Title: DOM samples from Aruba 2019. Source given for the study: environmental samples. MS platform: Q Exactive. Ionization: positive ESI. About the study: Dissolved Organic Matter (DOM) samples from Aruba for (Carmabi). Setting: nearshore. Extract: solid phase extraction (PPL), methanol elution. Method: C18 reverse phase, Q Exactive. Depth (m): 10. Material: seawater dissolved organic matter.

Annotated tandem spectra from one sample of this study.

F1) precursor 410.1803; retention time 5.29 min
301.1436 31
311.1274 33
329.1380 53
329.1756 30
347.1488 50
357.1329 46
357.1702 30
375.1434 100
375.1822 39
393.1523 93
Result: Ion formula C20H28NO8+; adduct and structure open.
Peak formulas, by exact mass: 375.1434 C20H23O7+ loss of H2O + NH3; 357.1329 C20H21O6+ loss of 2 H2O + NH3; 347.1488 C19H23O6+ loss of CH5NO2; 329.1380 C19H21O5+ loss of CH7NO3; 311.1274 C19H19O4+ loss of CH9NO4; 301.1436 C18H21O4+

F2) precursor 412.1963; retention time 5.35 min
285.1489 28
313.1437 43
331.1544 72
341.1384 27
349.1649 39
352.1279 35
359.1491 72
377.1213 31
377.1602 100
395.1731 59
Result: Ion C20H30NO8+, likely [M+NH4]+ of C20H26O8; structure open.
Peak formulas, by exact mass: 377.1602 C20H25O7+ loss of H2O + NH3; 359.1491 C20H23O6+ loss of 2 H2O + NH3; 349.1649 C19H25O6+ loss of CH5NO2; 341.1384 C20H21O5+ loss of H9NO3; 331.1544 C19H23O5+ loss of CH7NO3; 313.1437 C19H21O4+ loss of CH9NO4; 285.1489 C18H21O3+

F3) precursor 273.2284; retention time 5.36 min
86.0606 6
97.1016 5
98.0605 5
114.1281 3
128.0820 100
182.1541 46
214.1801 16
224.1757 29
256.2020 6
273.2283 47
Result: Ion C13H29N4O2+, likely [M+H]+ of C13H28N4O2; structure open.
Peak formulas, by exact mass: 273.2283 C13H29N4O2+ (precursor); 256.2020 C13H26N3O2+ loss of NH3; 224.1757 C12H22N3O+ loss of CH7NO; 214.1801 C12H24NO2+ loss of CH5N3; 182.1541 C11H20NO+ loss of C2H9N3O; 128.0820 C5H10N3O+; 98.0605 C5H8NO+; 97.1016 C7H13+; 86.0606 C4H8NO+
Structure candidates for C13H28N4O2 [M+H]+, most likely first: 3-carbamimidamido-N-(2-methoxyheptyl)-2-methylpropanamide, CCCCCC(CNC(=O)C(C)CNC(=N)N)OC: 0.21; CCCCCC(CNC(=O)C(C)CNC=NN)OC: 0.17; something else: 0.62

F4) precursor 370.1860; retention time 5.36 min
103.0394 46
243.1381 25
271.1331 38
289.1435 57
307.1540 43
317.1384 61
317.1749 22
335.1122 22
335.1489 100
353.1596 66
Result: Ion C18H28NO7+, likely [M+NH4]+ of C18H24O7; structure open.
Peak formulas, by exact mass: 353.1596 C18H25O7+ loss of NH3; 335.1489 C18H23O6+ loss of H2O + NH3; 317.1384 C18H21O5+ loss of 2 H2O + NH3; 307.1540 C17H23O5+ loss of CH5NO2; 289.1435 C17H21O4+ loss of CH7NO3; 271.1331 C17H19O3+ loss of CH9NO4; 243.1381 C16H19O2+; 103.0394 C4H7O3+

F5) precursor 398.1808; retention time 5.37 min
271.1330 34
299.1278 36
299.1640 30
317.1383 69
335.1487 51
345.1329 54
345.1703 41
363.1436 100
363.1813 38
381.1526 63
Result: Ion C19H28NO8+, likely [M+NH4]+ of C19H24O8; structure open.
Peak formulas, by exact mass: 363.1436 C19H23O7+ loss of H2O + NH3; 345.1329 C19H21O6+ loss of 2 H2O + NH3; 335.1487 C18H23O6+ loss of CH5NO2; 317.1383 C18H21O5+ loss of CH7NO3; 299.1278 C18H19O4+ loss of CH9NO4; 271.1330 C17H19O3+

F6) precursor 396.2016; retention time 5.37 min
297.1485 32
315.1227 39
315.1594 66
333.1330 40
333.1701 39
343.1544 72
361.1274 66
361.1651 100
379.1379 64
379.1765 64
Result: Ion C20H30NO7+, likely [M+NH4]+ of C20H26O7; structure open.
Peak formulas, by exact mass: 379.1765 C20H27O7+ loss of NH3; 361.1651 C20H25O6+ loss of H2O + NH3; 343.1544 C20H23O5+ loss of 2 H2O + NH3; 333.1701 C19H25O5+ loss of CH5NO2; 333.1330 C18H21O6+ loss of C2H9NO; 315.1594 C19H23O4+ loss of CH7NO3; 315.1227 C18H19O5+ loss of C2H11NO2; 297.1485 C19H21O3+ loss of CH9NO4

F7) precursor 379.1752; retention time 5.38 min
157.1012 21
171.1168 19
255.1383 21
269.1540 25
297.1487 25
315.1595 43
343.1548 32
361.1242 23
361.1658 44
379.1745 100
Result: Ion formula C20H27O7+; adduct and structure open.
Peak formulas, by exact mass: 379.1745 C20H27O7+ (precursor); 361.1658 C20H25O6+ loss of H2O; 343.1548 C20H23O5+ loss of 2 H2O; 315.1595 C19H23O4+ loss of CH2O2 + H2O; 297.1487 C19H21O3+ loss of CH6O4; 269.1540 C18H21O2+; 255.1383 C17H19O2+; 171.1168 C13H15+; 157.1012 C12H13+

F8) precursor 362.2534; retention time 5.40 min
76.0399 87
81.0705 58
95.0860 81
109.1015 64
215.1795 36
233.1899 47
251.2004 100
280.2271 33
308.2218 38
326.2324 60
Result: Ion C18H36NO6+, likely [M+H]+ of C18H35NO6; structure open. Class: Carboxylic acids and derivatives.
Peak formulas, by exact mass: 326.2324 C18H32NO4+ loss of 2 H2O; 308.2218 C18H30NO3+ loss of 3 H2O; 280.2271 C17H30NO2+ loss of CH6O4; 251.2004 C16H27O2+; 233.1899 C16H25O+; 215.1795 C16H23+; 109.1015 C8H13+; 95.0860 C7H11+; 81.0705 C6H9+; 76.0399 C2H6NO2+
Structure candidates for C18H35NO6 [M+H]+, most likely first: O=C(O)CNC(=O)CCCCCCCC(O)C(O)CCCCCCO (in silico): 0.16; something else: 0.84

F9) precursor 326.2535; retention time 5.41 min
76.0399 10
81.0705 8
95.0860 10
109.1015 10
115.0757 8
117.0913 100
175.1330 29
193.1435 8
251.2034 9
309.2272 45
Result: Ion C15H36NO6+, likely [M+NH4]+ of C15H32O6; structure open. Class: Organooxygen compounds.
Peak formulas, by exact mass: 309.2272 C15H33O6+ loss of NH3; 193.1435 C9H21O4+; 175.1330 C9H19O3+; 117.0913 C6H13O2+; 115.0757 C6H11O2+; 109.1015 C8H13+; 95.0860 C7H11+; 81.0705 C6H9+

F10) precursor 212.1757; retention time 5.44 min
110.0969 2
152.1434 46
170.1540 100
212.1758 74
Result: Ion C11H22N3O+, likely [M+H]+ of C11H21N3O; structure open.
Peak formulas, by exact mass: 212.1758 C11H22N3O+ (precursor); 170.1540 C10H20NO+ loss of CH2N2; 152.1434 C10H18N+ loss of CH4N2O

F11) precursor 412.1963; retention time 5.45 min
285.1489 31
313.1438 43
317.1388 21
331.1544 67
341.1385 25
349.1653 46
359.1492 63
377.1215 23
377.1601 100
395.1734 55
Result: Ion C20H30NO8+, likely [M+NH4]+ of C20H26O8; structure open.
Peak formulas, by exact mass: 377.1601 C20H25O7+ loss of H2O + NH3; 359.1492 C20H23O6+ loss of 2 H2O + NH3; 349.1653 C19H25O6+ loss of CH5NO2; 341.1385 C20H21O5+ loss of H9NO3; 331.1544 C19H23O5+ loss of CH7NO3; 317.1388 C18H21O5+ loss of C2H9NO3; 313.1438 C19H21O4+ loss of CH9NO4; 285.1489 C18H21O3+

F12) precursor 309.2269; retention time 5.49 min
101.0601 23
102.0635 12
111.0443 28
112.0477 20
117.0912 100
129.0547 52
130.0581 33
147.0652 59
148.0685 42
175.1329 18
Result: Ion C15H33O6+, likely [M+H]+ of C15H32O6; structure open.
Peak formulas, by exact mass: 175.1329 C9H19O3+; 147.0652 C6H11O4+; 129.0547 C6H9O3+; 117.0912 C6H13O2+; 111.0443 C6H7O2+; 101.0601 C5H9O2+

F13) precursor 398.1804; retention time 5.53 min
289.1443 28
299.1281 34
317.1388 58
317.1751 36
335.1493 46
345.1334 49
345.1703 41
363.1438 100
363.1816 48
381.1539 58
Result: Ion C19H28NO8+, likely [M+NH4]+ of C19H24O8; structure open.
Peak formulas, by exact mass: 363.1438 C19H23O7+ loss of H2O + NH3; 345.1334 C19H21O6+ loss of 2 H2O + NH3; 335.1493 C18H23O6+ loss of CH5NO2; 317.1388 C18H21O5+ loss of CH7NO3; 299.1281 C18H19O4+ loss of CH9NO4; 289.1443 C17H21O4+

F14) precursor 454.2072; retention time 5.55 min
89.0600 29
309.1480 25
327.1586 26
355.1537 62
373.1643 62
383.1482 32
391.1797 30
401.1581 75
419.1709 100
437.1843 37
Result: Ion C22H32NO9+, likely [M+NH4]+ of C22H28O9; structure open.
Peak formulas, by exact mass: 419.1709 C22H27O8+ loss of H2O + NH3; 373.1643 C21H25O6+ loss of CH7NO3; 355.1537 C21H23O5+ loss of CH9NO4; 89.0600 C4H9O2+

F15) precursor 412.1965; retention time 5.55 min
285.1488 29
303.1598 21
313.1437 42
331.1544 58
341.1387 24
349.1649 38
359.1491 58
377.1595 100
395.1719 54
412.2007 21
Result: Ion C20H30NO8+, likely [M+NH4]+ of C20H26O8; structure open.
Peak formulas, by exact mass: 412.2007 C20H30NO8+ (precursor); 395.1719 C20H27O8+ loss of NH3; 377.1595 C20H25O7+ loss of H2O + NH3; 359.1491 C20H23O6+ loss of 2 H2O + NH3; 349.1649 C19H25O6+ loss of CH5NO2; 341.1387 C20H21O5+ loss of H9NO3; 331.1544 C19H23O5+ loss of CH7NO3; 313.1437 C19H21O4+ loss of CH9NO4; 303.1598 C18H23O4+; 285.1488 C18H21O3+

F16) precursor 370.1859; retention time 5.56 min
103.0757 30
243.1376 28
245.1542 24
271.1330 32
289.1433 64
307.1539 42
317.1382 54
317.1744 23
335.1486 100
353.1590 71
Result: Ion C18H28NO7+, likely [M+NH4]+ of C18H24O7; structure open.
Peak formulas, by exact mass: 335.1486 C18H23O6+ loss of H2O + NH3; 317.1382 C18H21O5+ loss of 2 H2O + NH3; 307.1539 C17H23O5+ loss of CH5NO2; 289.1433 C17H21O4+ loss of CH7NO3; 271.1330 C17H19O3+ loss of CH9NO4; 245.1542 C16H21O2+; 243.1376 C16H19O2+; 103.0757 C5H11O2+

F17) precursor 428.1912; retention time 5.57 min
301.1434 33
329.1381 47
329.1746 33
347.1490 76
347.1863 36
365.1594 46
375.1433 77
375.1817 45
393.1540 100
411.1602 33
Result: Ion C20H30NO9+, likely [M+NH4]+ of C20H26O9; structure open.
Peak formulas, by exact mass: 393.1540 C20H25O8+ loss of H2O + NH3; 365.1594 C19H25O7+ loss of CH5NO2; 347.1490 C19H23O6+ loss of CH7NO3; 329.1381 C19H21O5+ loss of CH9NO4; 301.1434 C18H21O4+

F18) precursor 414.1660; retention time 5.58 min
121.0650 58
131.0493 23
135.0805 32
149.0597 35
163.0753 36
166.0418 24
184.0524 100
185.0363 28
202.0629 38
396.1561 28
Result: C21H24N3O6+ fits the precursor and fragments; [M+H]+ of C21H23N3O6. Structure not assigned.
Peak formulas, by exact mass: 396.1561 C21H22N3O5+ loss of H2O; 202.0629 C12H10O3+•; 184.0524 C12H8O2+•; 163.0753 C10H11O2+; 149.0597 C9H9O2+; 135.0805 C9H11O+; 131.0493 C9H7O+; 121.0650 C8H9O+

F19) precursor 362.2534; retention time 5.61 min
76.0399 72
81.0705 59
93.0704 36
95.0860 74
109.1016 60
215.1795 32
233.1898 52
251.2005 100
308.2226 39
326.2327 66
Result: Ion C18H36NO6+, likely [M+H]+ of C18H35NO6; structure open. Class: Carboxylic acids and derivatives.
Peak formulas, by exact mass: 326.2327 C18H32NO4+ loss of 2 H2O; 308.2226 C18H30NO3+ loss of 3 H2O; 251.2005 C16H27O2+; 233.1898 C16H25O+; 215.1795 C16H23+; 109.1016 C8H13+; 95.0860 C7H11+; 93.0704 C7H9+; 81.0705 C6H9+; 76.0399 C2H6NO2+
Structure candidates for C18H35NO6 [M+H]+, most likely first: O=C(O)CNC(=O)CCCCCCCC(O)C(O)CCCCCCO (in silico): 0.16; something else: 0.84

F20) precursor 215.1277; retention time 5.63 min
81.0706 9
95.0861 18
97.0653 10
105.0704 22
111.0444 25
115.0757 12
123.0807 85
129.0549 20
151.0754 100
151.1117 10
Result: Ion formula C11H19O4+; adduct and structure open.
Peak formulas, by exact mass: 151.1117 C10H15O+ loss of CH2O2 + H2O; 151.0754 C9H11O2+ loss of C2H8O2; 129.0549 C6H9O3+ loss of C5H10O; 123.0807 C8H11O+ loss of C3H8O3; 115.0757 C6H11O2+; 111.0444 C6H7O2+; 105.0704 C8H9+; 97.0653 C6H9O+; 95.0861 C7H11+; 81.0706 C6H9+

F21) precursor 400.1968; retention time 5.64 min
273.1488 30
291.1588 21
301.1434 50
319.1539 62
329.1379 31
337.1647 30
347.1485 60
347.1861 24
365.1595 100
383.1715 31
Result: Ion C19H30NO8+, likely [M+NH4]+ of C19H26O8; structure open.
Peak formulas, by exact mass: 383.1715 C19H27O8+ loss of NH3; 365.1595 C19H25O7+ loss of H2O + NH3; 347.1485 C19H23O6+ loss of 2 H2O + NH3; 337.1647 C18H25O6+ loss of CH5NO2; 319.1539 C18H23O5+ loss of CH7NO3; 301.1434 C18H21O4+ loss of CH9NO4; 291.1588 C17H23O4+; 273.1488 C17H21O3+

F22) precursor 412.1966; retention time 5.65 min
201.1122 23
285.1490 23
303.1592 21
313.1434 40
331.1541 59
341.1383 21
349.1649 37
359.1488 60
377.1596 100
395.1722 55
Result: Ion C20H30NO8+, likely [M+NH4]+ of C20H26O8; structure open.
Peak formulas, by exact mass: 377.1596 C20H25O7+ loss of H2O + NH3; 359.1488 C20H23O6+ loss of 2 H2O + NH3; 349.1649 C19H25O6+ loss of CH5NO2; 341.1383 C20H21O5+ loss of H9NO3; 331.1541 C19H23O5+ loss of CH7NO3; 313.1434 C19H21O4+ loss of CH9NO4; 303.1592 C18H23O4+; 285.1490 C18H21O3+; 201.1122 C10H17O4+

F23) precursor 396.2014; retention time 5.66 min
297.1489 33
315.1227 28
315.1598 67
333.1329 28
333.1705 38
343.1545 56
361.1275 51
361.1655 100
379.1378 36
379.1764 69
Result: Ion C20H30NO7+, likely [M+NH4]+ of C20H26O7; structure open.
Peak formulas, by exact mass: 379.1764 C20H27O7+ loss of NH3; 361.1655 C20H25O6+ loss of H2O + NH3; 343.1545 C20H23O5+ loss of 2 H2O + NH3; 333.1705 C19H25O5+ loss of CH5NO2; 333.1329 C18H21O6+ loss of C2H9NO; 315.1598 C19H23O4+ loss of CH7NO3; 315.1227 C18H19O5+ loss of C2H11NO2; 297.1489 C19H21O3+ loss of CH9NO4

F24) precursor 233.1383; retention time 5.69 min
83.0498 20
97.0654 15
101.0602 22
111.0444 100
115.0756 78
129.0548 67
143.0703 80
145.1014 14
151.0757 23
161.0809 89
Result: Ion C11H21O5+, likely [M+H]+ of C11H20O5; structure open. Class: Hydroxy acids and derivatives.
Peak formulas, by exact mass: 161.0809 C7H13O4+ loss of C4H8O; 151.0757 C9H11O2+ loss of C2H10O3; 143.0703 C7H11O3+ loss of C4H10O2; 129.0548 C6H9O3+; 115.0756 C6H11O2+; 111.0444 C6H7O2+; 101.0602 C5H9O2+; 97.0654 C6H9O+; 83.0498 C5H7O+
Structure candidates for C11H20O5 [M+H]+, most likely first: 6-O-(4-hydroxybutyl) 1-O-methyl hexanedioate, COC(=O)CCCCC(=O)OCCCCO: 0.15; 7-(4-hydroxybutoxy)-7-oxoheptanoic acid, O=C(O)CCCCCC(=O)OCCCCO: 0.09; 7-(3-hydroxybutoxy)-7-oxoheptanoic acid, CC(O)CCOC(=O)CCCCCC(=O)O: 0.04; something else: 0.72

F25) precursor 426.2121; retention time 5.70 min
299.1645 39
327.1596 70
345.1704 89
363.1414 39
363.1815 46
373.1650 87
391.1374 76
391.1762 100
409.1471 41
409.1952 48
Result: Ion C21H32NO8+, likely [M+NH4]+ of C21H28O8; structure open.
Peak formulas, by exact mass: 391.1762 C21H27O7+ loss of H2O + NH3; 373.1650 C21H25O6+ loss of 2 H2O + NH3; 363.1815 C20H27O6+ loss of CH5NO2; 345.1704 C20H25O5+ loss of CH7NO3; 327.1596 C20H23O4+ loss of CH9NO4; 299.1645 C19H23O3+

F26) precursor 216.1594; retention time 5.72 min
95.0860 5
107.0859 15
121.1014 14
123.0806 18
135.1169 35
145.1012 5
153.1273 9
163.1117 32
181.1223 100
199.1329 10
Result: Ion C11H22NO3+, likely [M+NH4]+ of C11H18O3; structure open.
Peak formulas, by exact mass: 199.1329 C11H19O3+ loss of NH3; 181.1223 C11H17O2+ loss of H2O + NH3; 163.1117 C11H15O+ loss of 2 H2O + NH3; 153.1273 C10H17O+ loss of CH5NO2; 145.1012 C11H13+ loss of H9NO3; 135.1169 C10H15+ loss of CH7NO3; 123.0806 C8H11O+ loss of C3H11NO2; 121.1014 C9H13+ loss of C2H9NO3; 107.0859 C8H11+; 95.0860 C7H11+
Structure candidates for C11H18O3 [M+NH4]+, most likely first: 5-(6-oxoheptyl)oxolan-2-one, CC(=O)CCCCCC1CCC(=O)O1: 0.30; undecane-2,5,10-trione, CC(=O)CCCCC(=O)CCC(C)=O: 0.12; CC(=O)CCCCC1OC(=O)CC1C (in silico): 0.04; something else: 0.54

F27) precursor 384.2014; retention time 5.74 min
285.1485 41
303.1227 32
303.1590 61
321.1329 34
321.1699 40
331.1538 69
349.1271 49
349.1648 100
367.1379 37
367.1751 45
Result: Ion C19H30NO7+, likely [M+NH4]+ of C19H26O7; structure open.
Peak formulas, by exact mass: 367.1751 C19H27O7+ loss of NH3; 349.1648 C19H25O6+ loss of H2O + NH3; 331.1538 C19H23O5+ loss of 2 H2O + NH3; 321.1699 C18H25O5+ loss of CH5NO2; 321.1329 C17H21O6+ loss of C2H9NO; 303.1590 C18H23O4+ loss of CH7NO3; 303.1227 C17H19O5+ loss of C2H11NO2; 285.1485 C18H21O3+ loss of CH9NO4

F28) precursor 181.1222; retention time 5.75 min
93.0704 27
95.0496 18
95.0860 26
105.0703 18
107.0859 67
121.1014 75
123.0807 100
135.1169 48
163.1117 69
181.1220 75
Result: Ion formula C11H17O2+; adduct and structure open. Possibly formed in the source.
Peak formulas, by exact mass: 181.1220 C11H17O2+ (precursor); 163.1117 C11H15O+ loss of H2O; 135.1169 C10H15+ loss of CH2O2; 123.0807 C8H11O+ loss of C3H6O; 121.1014 C9H13+ loss of C2H4O2; 107.0859 C8H11+ loss of C3H6O2; 105.0703 C8H9+ loss of C3H8O2; 95.0860 C7H11+ loss of C4H6O2; 95.0496 C6H7O+ loss of C5H10O; 93.0704 C7H9+ loss of C4H8O2

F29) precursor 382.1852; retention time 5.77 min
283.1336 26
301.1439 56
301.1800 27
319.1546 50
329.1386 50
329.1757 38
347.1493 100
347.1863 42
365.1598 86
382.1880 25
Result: Ion C19H28NO7+, likely [M+NH4]+ of C19H24O7; structure open.
Peak formulas, by exact mass: 382.1880 C19H28NO7+ (precursor); 365.1598 C19H25O7+ loss of NH3; 347.1493 C19H23O6+ loss of H2O + NH3; 329.1386 C19H21O5+ loss of 2 H2O + NH3; 319.1546 C18H23O5+ loss of CH5NO2; 301.1439 C18H21O4+ loss of CH7NO3; 283.1336 C18H19O3+ loss of CH9NO4

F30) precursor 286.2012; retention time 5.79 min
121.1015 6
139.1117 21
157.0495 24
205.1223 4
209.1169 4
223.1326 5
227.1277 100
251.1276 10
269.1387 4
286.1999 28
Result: Ion formula C15H28NO4+; adduct and structure open.
Peak formulas, by exact mass: 286.1999 C15H28NO4+ (precursor); 227.1277 C12H19O4+ loss of C3H9N; 223.1326 C13H19O3+ loss of C2H9NO; 157.0495 C7H9O4+; 139.1117 C9H15O+; 121.1015 C9H13+

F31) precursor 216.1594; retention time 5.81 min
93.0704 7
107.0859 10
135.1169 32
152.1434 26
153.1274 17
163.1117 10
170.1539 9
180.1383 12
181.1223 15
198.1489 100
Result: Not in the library, but it fragments like a known compound (CCCC(C)CC(CN)CC(=O)O) offset by +27.9949 = +CO. Formula C11H21NO3, [M+H]+. The formula is firmer than the structure.
Peak formulas, by exact mass: 198.1489 C11H20NO2+ loss of H2O; 181.1223 C11H17O2+ loss of H2O + NH3; 180.1383 C11H18NO+ loss of 2 H2O; 170.1539 C10H20NO+ loss of CH2O2; 163.1117 C11H15O+ loss of 2 H2O + NH3; 153.1274 C10H17O+ loss of CH5NO2; 152.1434 C10H18N+ loss of CH2O2 + H2O; 135.1169 C10H15+ loss of CH7NO3; 107.0859 C8H11+; 93.0704 C7H9+

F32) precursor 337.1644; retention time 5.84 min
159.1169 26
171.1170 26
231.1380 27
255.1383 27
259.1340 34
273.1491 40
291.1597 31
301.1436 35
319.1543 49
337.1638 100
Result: Ion formula C18H25O6+; adduct and structure open.
Peak formulas, by exact mass: 337.1638 C18H25O6+ (precursor); 319.1543 C18H23O5+ loss of H2O; 301.1436 C18H21O4+ loss of 2 H2O; 291.1597 C17H23O4+ loss of CH2O2; 273.1491 C17H21O3+ loss of CH2O2 + H2O; 259.1340 C16H19O3+ loss of C2H6O3; 255.1383 C17H19O2+ loss of CH6O4; 231.1380 C15H19O2+; 171.1170 C13H15+; 159.1169 C12H15+

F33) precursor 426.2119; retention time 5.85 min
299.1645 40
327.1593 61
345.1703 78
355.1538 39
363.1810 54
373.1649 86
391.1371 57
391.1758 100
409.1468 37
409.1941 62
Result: Ion C21H32NO8+, likely [M+NH4]+ of C21H28O8; structure open.
Peak formulas, by exact mass: 391.1758 C21H27O7+ loss of H2O + NH3; 373.1649 C21H25O6+ loss of 2 H2O + NH3; 363.1810 C20H27O6+ loss of CH5NO2; 355.1538 C21H23O5+ loss of H9NO3; 345.1703 C20H25O5+ loss of CH7NO3; 327.1593 C20H23O4+ loss of CH9NO4; 299.1645 C19H23O3+

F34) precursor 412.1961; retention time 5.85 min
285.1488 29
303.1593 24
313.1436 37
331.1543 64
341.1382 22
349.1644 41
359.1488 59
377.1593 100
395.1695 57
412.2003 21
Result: Ion C20H30NO8+, likely [M+NH4]+ of C20H26O8; structure open.
Peak formulas, by exact mass: 412.2003 C20H30NO8+ (precursor); 377.1593 C20H25O7+ loss of H2O + NH3; 359.1488 C20H23O6+ loss of 2 H2O + NH3; 349.1644 C19H25O6+ loss of CH5NO2; 341.1382 C20H21O5+ loss of H9NO3; 331.1543 C19H23O5+ loss of CH7NO3; 313.1436 C19H21O4+ loss of CH9NO4; 303.1593 C18H23O4+; 285.1488 C18H21O3+

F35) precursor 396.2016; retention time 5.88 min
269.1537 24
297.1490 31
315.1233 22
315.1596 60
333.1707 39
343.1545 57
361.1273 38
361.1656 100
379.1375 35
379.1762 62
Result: Ion formula C20H30NO7+; adduct and structure open.
Peak formulas, by exact mass: 379.1762 C20H27O7+ loss of NH3; 361.1656 C20H25O6+ loss of H2O + NH3; 343.1545 C20H23O5+ loss of 2 H2O + NH3; 333.1707 C19H25O5+ loss of CH5NO2; 315.1596 C19H23O4+ loss of CH7NO3; 315.1233 C18H19O5+ loss of C2H11NO2; 297.1490 C19H21O3+ loss of CH9NO4; 269.1537 C18H21O2+

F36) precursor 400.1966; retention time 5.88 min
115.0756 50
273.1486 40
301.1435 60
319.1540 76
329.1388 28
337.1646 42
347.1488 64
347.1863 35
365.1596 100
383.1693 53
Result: Ion C19H30NO8+, likely [M+NH4]+ of C19H26O8; structure open.
Peak formulas, by exact mass: 365.1596 C19H25O7+ loss of H2O + NH3; 347.1488 C19H23O6+ loss of 2 H2O + NH3; 337.1646 C18H25O6+ loss of CH5NO2; 329.1388 C19H21O5+ loss of H9NO3; 319.1540 C18H23O5+ loss of CH7NO3; 301.1435 C18H21O4+ loss of CH9NO4; 273.1486 C17H21O3+; 115.0756 C6H11O2+

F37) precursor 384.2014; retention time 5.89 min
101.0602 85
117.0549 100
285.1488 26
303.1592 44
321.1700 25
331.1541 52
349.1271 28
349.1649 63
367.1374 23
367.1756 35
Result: Ion C19H30NO7+, likely [M+NH4]+ of C19H26O7; structure open.
Peak formulas, by exact mass: 367.1756 C19H27O7+ loss of NH3; 349.1649 C19H25O6+ loss of H2O + NH3; 331.1541 C19H23O5+ loss of 2 H2O + NH3; 321.1700 C18H25O5+ loss of CH5NO2; 303.1592 C18H23O4+ loss of CH7NO3; 285.1488 C18H21O3+ loss of CH9NO4; 117.0549 C5H9O3+; 101.0602 C5H9O2+

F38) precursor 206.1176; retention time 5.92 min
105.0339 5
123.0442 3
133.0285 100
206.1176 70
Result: Ion formula C12H16NO2+; adduct and structure open. Class: Benzene and substituted derivatives.
Peak formulas, by exact mass: 206.1176 C12H16NO2+ (precursor); 133.0285 C8H5O2+ loss of C4H11N; 105.0339 C7H5O+
